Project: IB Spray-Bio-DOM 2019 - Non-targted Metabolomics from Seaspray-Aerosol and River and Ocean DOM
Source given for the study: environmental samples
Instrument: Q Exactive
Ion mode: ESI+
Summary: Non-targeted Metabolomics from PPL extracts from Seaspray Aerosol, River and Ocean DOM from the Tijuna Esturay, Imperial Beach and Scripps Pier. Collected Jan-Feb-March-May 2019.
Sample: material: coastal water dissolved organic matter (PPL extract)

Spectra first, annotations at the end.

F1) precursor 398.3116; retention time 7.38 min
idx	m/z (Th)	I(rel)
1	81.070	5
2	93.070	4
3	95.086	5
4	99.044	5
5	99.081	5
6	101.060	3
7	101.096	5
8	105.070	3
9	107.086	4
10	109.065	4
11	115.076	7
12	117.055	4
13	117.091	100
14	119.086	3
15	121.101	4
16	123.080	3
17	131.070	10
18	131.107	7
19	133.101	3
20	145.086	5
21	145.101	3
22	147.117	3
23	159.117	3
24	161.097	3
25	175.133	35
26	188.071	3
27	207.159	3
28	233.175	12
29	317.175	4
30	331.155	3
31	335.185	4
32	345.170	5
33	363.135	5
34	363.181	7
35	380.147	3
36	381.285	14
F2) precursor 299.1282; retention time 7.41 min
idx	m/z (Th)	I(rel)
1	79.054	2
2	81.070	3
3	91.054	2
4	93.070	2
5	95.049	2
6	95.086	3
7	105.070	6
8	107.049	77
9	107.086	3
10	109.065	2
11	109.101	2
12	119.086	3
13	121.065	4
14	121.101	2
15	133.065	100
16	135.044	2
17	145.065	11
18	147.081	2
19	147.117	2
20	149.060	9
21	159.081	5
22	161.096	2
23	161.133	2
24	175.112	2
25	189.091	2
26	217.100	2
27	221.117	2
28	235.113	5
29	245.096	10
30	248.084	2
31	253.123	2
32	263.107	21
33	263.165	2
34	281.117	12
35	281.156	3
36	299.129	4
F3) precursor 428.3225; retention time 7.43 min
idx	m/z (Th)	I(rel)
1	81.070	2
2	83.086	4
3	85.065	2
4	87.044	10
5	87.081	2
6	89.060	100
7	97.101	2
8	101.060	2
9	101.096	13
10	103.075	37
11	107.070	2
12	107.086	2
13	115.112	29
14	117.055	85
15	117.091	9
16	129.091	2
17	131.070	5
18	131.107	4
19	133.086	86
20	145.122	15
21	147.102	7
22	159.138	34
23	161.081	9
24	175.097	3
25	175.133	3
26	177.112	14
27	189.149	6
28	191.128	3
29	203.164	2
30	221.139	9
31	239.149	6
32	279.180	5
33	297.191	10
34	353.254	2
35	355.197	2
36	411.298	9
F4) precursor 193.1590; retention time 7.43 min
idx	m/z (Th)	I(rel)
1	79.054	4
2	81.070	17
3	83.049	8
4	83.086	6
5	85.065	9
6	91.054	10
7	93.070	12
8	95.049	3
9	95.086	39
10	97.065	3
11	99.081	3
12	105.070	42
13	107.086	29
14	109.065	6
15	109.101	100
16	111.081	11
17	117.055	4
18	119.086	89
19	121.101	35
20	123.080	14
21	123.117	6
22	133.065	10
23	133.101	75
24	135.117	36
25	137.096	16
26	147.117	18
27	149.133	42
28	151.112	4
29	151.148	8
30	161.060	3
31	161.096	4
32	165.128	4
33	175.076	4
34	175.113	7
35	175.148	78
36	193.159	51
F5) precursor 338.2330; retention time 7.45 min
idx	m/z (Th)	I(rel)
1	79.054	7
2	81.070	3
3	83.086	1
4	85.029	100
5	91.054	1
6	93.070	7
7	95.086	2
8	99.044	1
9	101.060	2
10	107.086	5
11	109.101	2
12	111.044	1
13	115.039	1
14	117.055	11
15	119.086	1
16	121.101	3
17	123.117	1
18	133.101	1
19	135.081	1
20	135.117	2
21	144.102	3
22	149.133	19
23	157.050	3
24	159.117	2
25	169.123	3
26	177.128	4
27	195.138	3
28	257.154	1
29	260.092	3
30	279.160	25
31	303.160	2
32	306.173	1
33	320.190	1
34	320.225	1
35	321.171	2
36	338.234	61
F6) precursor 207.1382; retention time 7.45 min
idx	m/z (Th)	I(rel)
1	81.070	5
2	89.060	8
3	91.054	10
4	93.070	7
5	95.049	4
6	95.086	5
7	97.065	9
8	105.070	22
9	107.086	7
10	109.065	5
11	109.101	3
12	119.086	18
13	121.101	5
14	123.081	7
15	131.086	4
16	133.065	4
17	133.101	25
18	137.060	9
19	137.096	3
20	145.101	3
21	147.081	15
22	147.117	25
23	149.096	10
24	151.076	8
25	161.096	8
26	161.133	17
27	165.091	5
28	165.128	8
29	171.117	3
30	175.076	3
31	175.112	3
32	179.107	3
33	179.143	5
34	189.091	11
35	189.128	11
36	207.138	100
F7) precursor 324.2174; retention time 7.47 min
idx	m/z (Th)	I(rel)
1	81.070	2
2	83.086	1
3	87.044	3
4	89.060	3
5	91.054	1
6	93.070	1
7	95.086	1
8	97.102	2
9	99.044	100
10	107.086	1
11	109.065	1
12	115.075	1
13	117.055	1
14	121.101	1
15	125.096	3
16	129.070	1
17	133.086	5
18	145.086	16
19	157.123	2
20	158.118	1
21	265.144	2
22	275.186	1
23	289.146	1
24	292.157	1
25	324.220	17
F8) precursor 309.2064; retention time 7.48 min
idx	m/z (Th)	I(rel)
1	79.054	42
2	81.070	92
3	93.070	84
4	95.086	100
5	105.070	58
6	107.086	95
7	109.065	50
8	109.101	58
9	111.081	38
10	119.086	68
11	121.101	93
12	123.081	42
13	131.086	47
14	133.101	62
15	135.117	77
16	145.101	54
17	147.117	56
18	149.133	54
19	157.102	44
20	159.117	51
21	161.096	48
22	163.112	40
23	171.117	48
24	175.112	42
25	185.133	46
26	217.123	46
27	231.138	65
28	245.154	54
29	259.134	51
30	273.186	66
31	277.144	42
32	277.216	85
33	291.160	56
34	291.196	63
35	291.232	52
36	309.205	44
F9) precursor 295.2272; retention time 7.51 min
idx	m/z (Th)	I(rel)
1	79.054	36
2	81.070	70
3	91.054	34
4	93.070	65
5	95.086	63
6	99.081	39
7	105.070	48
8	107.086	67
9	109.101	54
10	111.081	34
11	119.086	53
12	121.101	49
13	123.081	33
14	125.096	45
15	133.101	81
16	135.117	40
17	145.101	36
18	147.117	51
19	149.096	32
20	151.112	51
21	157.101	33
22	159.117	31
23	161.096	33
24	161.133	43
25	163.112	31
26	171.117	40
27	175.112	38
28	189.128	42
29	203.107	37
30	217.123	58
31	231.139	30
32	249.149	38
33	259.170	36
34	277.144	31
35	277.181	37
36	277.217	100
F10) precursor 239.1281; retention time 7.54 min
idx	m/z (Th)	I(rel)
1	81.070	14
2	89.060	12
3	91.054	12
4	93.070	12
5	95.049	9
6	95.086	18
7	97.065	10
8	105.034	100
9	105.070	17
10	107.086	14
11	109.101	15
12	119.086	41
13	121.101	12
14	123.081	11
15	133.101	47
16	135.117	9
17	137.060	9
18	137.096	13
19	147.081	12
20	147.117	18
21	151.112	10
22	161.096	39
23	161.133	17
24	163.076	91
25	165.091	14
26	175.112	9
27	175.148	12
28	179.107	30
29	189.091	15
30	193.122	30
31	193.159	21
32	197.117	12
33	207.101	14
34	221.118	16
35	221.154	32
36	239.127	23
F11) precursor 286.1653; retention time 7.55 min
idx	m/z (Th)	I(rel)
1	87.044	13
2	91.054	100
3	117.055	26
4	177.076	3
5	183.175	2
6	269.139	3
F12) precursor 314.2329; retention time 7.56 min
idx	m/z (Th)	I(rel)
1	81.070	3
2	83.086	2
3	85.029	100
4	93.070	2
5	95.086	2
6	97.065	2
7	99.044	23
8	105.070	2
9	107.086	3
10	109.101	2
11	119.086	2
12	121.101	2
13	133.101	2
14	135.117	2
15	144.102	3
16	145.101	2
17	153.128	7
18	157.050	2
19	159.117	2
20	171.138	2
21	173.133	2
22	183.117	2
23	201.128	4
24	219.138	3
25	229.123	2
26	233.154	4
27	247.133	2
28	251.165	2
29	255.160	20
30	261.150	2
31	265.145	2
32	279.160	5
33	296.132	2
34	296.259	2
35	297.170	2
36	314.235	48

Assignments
F1 (398.3116): Likely formula C19H40O7 ([M+NH4]+, ion C19H44NO7+). Estimated probability 0.94.
Possible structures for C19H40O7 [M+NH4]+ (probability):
COCC(C)OCC(C)OCC(C)OCC(C)OCC(C)OCC(C)O (0.07)
COCCCOCCCOCCCOCCCOCCCOCCCO (0.07)
COC(C)COC(C)COC(C)COC(C)COC(C)COC(C)CO (0.04)
other (0.82)
Peaks:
m/z 81.070 C6H9+
m/z 95.086 C7H11+
m/z 99.044 C5H7O2+
m/z 99.081 C6H11O+
m/z 101.096 C6H13O+
m/z 115.076 C6H11O2+
m/z 117.055 C5H9O3+
m/z 117.091 C6H13O2+
m/z 131.070 C6H11O3+
m/z 131.107 C7H15O2+
m/z 145.086 C7H13O3+
m/z 175.133 C9H19O3+
m/z 381.285 C19H41O7+ (NH3 lost)
F2 (299.1282): [M+H]+, C18H18O4, O=C1OCC(Cc2cccc(O)c2)C1Cc1cccc(O)c1, Enterolactone [level 2]. Class: Lignans, neolignans and related compounds / Furanoid lignans.
Peaks:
m/z 79.054 C6H7+
m/z 105.070 C8H9+ (C10H10O4 lost)
m/z 107.049 C7H7O+ (C11H12O3 lost)
m/z 109.065 C7H9O+ (C11H10O3 lost)
m/z 121.065 C8H9O+ (C10H10O3 lost)
m/z 133.065 C9H9O+ (C9H10O3 lost)
m/z 135.044 C8H7O2+ (C10H12O2 lost)
m/z 145.065 C10H9O+ (C8H10O3 lost)
m/z 147.081 C10H11O+ (C8H8O3 lost)
m/z 149.060 C9H9O2+ (C9H10O2 lost)
m/z 159.081 C11H11O+ (C7H8O3 lost)
m/z 235.113 C17H15O+ (CH2O2 + H2O lost)
m/z 245.096 C18H13O+ (3 H2O lost)
m/z 253.123 C17H17O2+ (CH2O2 lost)
m/z 263.107 C18H15O2+ (2 H2O lost)
m/z 281.117 C18H17O3+ (H2O lost)
m/z 299.129 precursor
F3 (428.3225): Likely formula C20H42O8 ([M+NH4]+, ion C20H46NO8+). Class: Organooxygen compounds. Estimated probability 0.93.
Peaks:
m/z 83.086 C6H11+
m/z 87.044 C4H7O2+
m/z 89.060 C4H9O2+
m/z 101.096 C6H13O+
m/z 103.075 C5H11O2+
m/z 115.112 C7H15O+
m/z 117.055 C5H9O3+
m/z 117.091 C6H13O2+
m/z 131.070 C6H11O3+
m/z 131.107 C7H15O2+
m/z 133.086 C6H13O3+
m/z 145.122 C8H17O2+
m/z 147.102 C7H15O3+
m/z 159.138 C9H19O2+
m/z 161.081 C7H13O4+
m/z 177.112 C8H17O4+
m/z 189.149 C10H21O3+
m/z 221.139 C10H21O5+
m/z 239.149 C10H23O6+ (C10H23NO2 lost)
m/z 297.191 C13H29O7+ (C7H17NO lost)
F4 (193.1590): Ion formula C13H21O+; adduct and structure open.
Peaks:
m/z 81.070 C6H9+ (C7H12O lost)
m/z 83.049 C5H7O+ (C8H14 lost)
m/z 83.086 C6H11+ (C7H10O lost)
m/z 85.065 C5H9O+ (C8H12 lost)
m/z 91.054 C7H7+ (C6H14O lost)
m/z 93.070 C7H9+ (C6H12O lost)
m/z 95.086 C7H11+ (C6H10O lost)
m/z 105.070 C8H9+ (C5H12O lost)
m/z 107.086 C8H11+ (C5H10O lost)
m/z 109.065 C7H9O+ (C6H12 lost)
m/z 109.101 C8H13+ (C5H8O lost)
m/z 111.081 C7H11O+ (C6H10 lost)
m/z 119.086 C9H11+ (C4H10O lost)
m/z 121.101 C9H13+ (C4H8O lost)
m/z 123.080 C8H11O+ (C5H10 lost)
m/z 123.117 C9H15+ (C4H6O lost)
m/z 133.101 C10H13+ (C3H8O lost)
m/z 135.117 C10H15+ (C3H6O lost)
m/z 137.096 C9H13O+ (C4H8 lost)
m/z 147.117 C11H15+ (C2H6O lost)
m/z 149.133 C11H17+ (C2H4O lost)
m/z 151.148 C11H19+ (C2H2O lost)
m/z 165.128 C11H17O+ (C2H4 lost)
m/z 175.148 C13H19+ (H2O lost)
m/z 193.159 precursor
F5 (338.2330): Level 3: CAR 12:3 | C19H31NO4 | [M+H]+.
Peaks:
m/z 79.054 C6H7+
m/z 85.029 C4H5O2+
m/z 93.070 C7H9+
m/z 107.086 C8H11+
m/z 117.055 C5H9O3+
m/z 149.133 C11H17+ (C8H15NO4 lost)
m/z 177.128 C12H17O+ (C7H15NO3 lost)
m/z 279.160 C16H23O4+ (C3H9N lost)
m/z 338.234 precursor
F6 (207.1382): Ion formula C13H19O2+; adduct and structure open. Estimated probability 1.00.
Peaks:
m/z 81.070 C6H9+ (C7H10O2 lost)
m/z 91.054 C7H7+ (C6H12O2 lost)
m/z 93.070 C7H9+ (C6H10O2 lost)
m/z 95.049 C6H7O+ (C7H12O lost)
m/z 95.086 C7H11+ (C6H8O2 lost)
m/z 97.065 C6H9O+ (C7H10O lost)
m/z 105.070 C8H9+ (C5H10O2 lost)
m/z 107.086 C8H11+ (C5H8O2 lost)
m/z 109.065 C7H9O+ (C6H10O lost)
m/z 109.101 C8H13+ (C5H6O2 lost)
m/z 119.086 C9H11+ (C4H8O2 lost)
m/z 121.101 C9H13+ (C4H6O2 lost)
m/z 123.081 C8H11O+ (C5H8O lost)
m/z 131.086 C10H11+ (C3H8O2 lost)
m/z 133.065 C9H9O+ (C4H10O lost)
m/z 133.101 C10H13+ (C3H6O2 lost)
m/z 137.060 C8H9O2+ (C5H10 lost)
m/z 137.096 C9H13O+ (C4H6O lost)
m/z 145.101 C11H13+ (C2H6O2 lost)
m/z 147.081 C10H11O+ (C3H8O lost)
m/z 147.117 C11H15+ (C2H4O2 lost)
m/z 149.096 C10H13O+ (C3H6O lost)
m/z 151.076 C9H11O2+ (C4H8 lost)
m/z 161.096 C11H13O+ (C2H6O lost)
m/z 161.133 C12H17+ (CH2O2 lost)
m/z 165.091 C10H13O2+ (C3H6 lost)
m/z 165.128 C11H17O+ (C2H2O lost)
m/z 171.117 C13H15+ (2 H2O lost)
m/z 175.112 C12H15O+ (CH4O lost)
m/z 179.107 C11H15O2+ (C2H4 lost)
m/z 179.143 C12H19O+ (CO lost)
m/z 189.128 C13H17O+ (H2O lost)
m/z 207.138 precursor
F7 (324.2174): Ion formula C18H30NO4+; adduct and structure open.
Peaks:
m/z 99.044 C5H7O2+
m/z 145.086 C7H13O3+ (C11H17NO lost)
m/z 324.220 precursor
F8 (309.2064): Ion formula C18H29O4+; adduct and structure open.
Peaks:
m/z 79.054 C6H7+
m/z 81.070 C6H9+
m/z 93.070 C7H9+
m/z 95.086 C7H11+
m/z 105.070 C8H9+
m/z 107.086 C8H11+
m/z 109.065 C7H9O+
m/z 109.101 C8H13+
m/z 111.081 C7H11O+ (C11H18O3 lost)
m/z 119.086 C9H11+ (C9H18O4 lost)
m/z 121.101 C9H13+ (C9H16O4 lost)
m/z 123.081 C8H11O+ (C10H18O3 lost)
m/z 131.086 C10H11+ (C8H18O4 lost)
m/z 133.101 C10H13+ (C8H16O4 lost)
m/z 135.117 C10H15+ (C8H14O4 lost)
m/z 145.101 C11H13+ (C7H16O4 lost)
m/z 147.117 C11H15+ (C7H14O4 lost)
m/z 149.133 C11H17+ (C7H12O4 lost)
m/z 157.102 C12H13+ (C6H16O4 lost)
m/z 159.117 C12H15+ (C6H14O4 lost)
m/z 161.096 C11H13O+ (C7H16O3 lost)
m/z 163.112 C11H15O+ (C7H14O3 lost)
m/z 175.112 C12H15O+ (C6H14O3 lost)
m/z 231.138 C15H19O2+ (C3H10O2 lost)
m/z 245.154 C16H21O2+ (C2H8O2 lost)
m/z 273.186 C18H25O2+ (2 H2O lost)
m/z 291.196 C18H27O3+ (H2O lost)
m/z 309.205 precursor
F9 (295.2272): Ion formula C18H31O3+; adduct and structure open.
Peaks:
m/z 79.054 C6H7+
m/z 81.070 C6H9+
m/z 91.054 C7H7+
m/z 93.070 C7H9+
m/z 95.086 C7H11+
m/z 99.081 C6H11O+ (C12H20O2 lost)
m/z 105.070 C8H9+ (C10H22O3 lost)
m/z 107.086 C8H11+ (C10H20O3 lost)
m/z 109.101 C8H13+ (C10H18O3 lost)
m/z 111.081 C7H11O+ (C11H20O2 lost)
m/z 119.086 C9H11+ (C9H20O3 lost)
m/z 121.101 C9H13+ (C9H18O3 lost)
m/z 123.081 C8H11O+ (C10H20O2 lost)
m/z 125.096 C8H13O+ (C10H18O2 lost)
m/z 133.101 C10H13+ (C8H18O3 lost)
m/z 135.117 C10H15+ (C8H16O3 lost)
m/z 145.101 C11H13+ (C7H18O3 lost)
m/z 147.117 C11H15+ (C7H16O3 lost)
m/z 149.096 C10H13O+ (C8H18O2 lost)
m/z 151.112 C10H15O+ (C8H16O2 lost)
m/z 157.101 C12H13+ (C6H18O3 lost)
m/z 159.117 C12H15+ (C6H16O3 lost)
m/z 161.096 C11H13O+ (C7H18O2 lost)
m/z 161.133 C12H17+ (C6H14O3 lost)
m/z 163.112 C11H15O+ (C7H16O2 lost)
m/z 277.217 C18H29O2+ (H2O lost)
F10 (239.1281): Likely formula C13H18O4 ([M+H]+, ion C13H19O4+).
Peaks:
m/z 81.070 C6H9+ (C7H10O4 lost)
m/z 89.060 C4H9O2+ (C9H10O2 lost)
m/z 91.054 C7H7+ (C6H12O4 lost)
m/z 93.070 C7H9+ (C6H10O4 lost)
m/z 95.049 C6H7O+ (C7H12O3 lost)
m/z 95.086 C7H11+ (C6H8O4 lost)
m/z 97.065 C6H9O+ (C7H10O3 lost)
m/z 105.034 C7H5O+ (C6H14O3 lost)
m/z 105.070 C8H9+ (C5H10O4 lost)
m/z 107.086 C8H11+ (C5H8O4 lost)
m/z 109.101 C8H13+ (C5H6O4 lost)
m/z 119.086 C9H11+ (C4H8O4 lost)
m/z 121.101 C9H13+ (C4H6O4 lost)
m/z 123.081 C8H11O+ (C5H8O3 lost)
m/z 133.101 C10H13+ (C3H6O4 lost)
m/z 135.117 C10H15+ (C3H4O4 lost)
m/z 137.060 C8H9O2+ (C5H10O2 lost)
m/z 137.096 C9H13O+ (C4H6O3 lost)
m/z 147.081 C10H11O+ (C3H8O3 lost)
m/z 147.117 C11H15+ (C2H4O4 lost)
m/z 151.112 C10H15O+ (C3H4O3 lost)
m/z 161.096 C11H13O+ (C2H6O3 lost)
m/z 161.133 C12H17+ (CH2O4 lost)
m/z 163.076 C10H11O2+ (C3H8O2 lost)
m/z 165.091 C10H13O2+ (C3H6O2 lost)
m/z 175.112 C12H15O+ (CH2O2 + H2O lost)
m/z 179.107 C11H15O2+ (C2H4O2 lost)
m/z 189.091 C12H13O2+ (CH6O2 lost)
m/z 193.122 C12H17O2+ (CH2O2 lost)
m/z 197.117 C11H17O3+ (C2H2O lost)
m/z 207.101 C12H15O3+ (CH4O lost)
m/z 221.118 C13H17O3+ (H2O lost)
m/z 239.127 precursor
F11 (286.1653): Ion formula C14H24NO5+; adduct and structure open. Estimated probability 1.00.
Peaks:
m/z 87.044 C4H7O2+ (C10H17NO3 lost)
m/z 91.054 C7H7+ (C7H17NO5 lost)
m/z 117.055 C5H9O3+ (C9H15NO2 lost)
F12 (314.2329): CAR 10:1, C17H31NO4, [M+H]+; acylcarnitine by its class-specific fragments.
Peaks:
m/z 85.029 C4H5O2+
m/z 99.044 C5H7O2+
m/z 153.128 C10H17O+ (C7H15NO3 lost)
m/z 233.154 C15H21O2+ (C2H11NO2 lost)
m/z 255.160 C14H23O4+ (C3H9N lost)
m/z 314.235 precursor
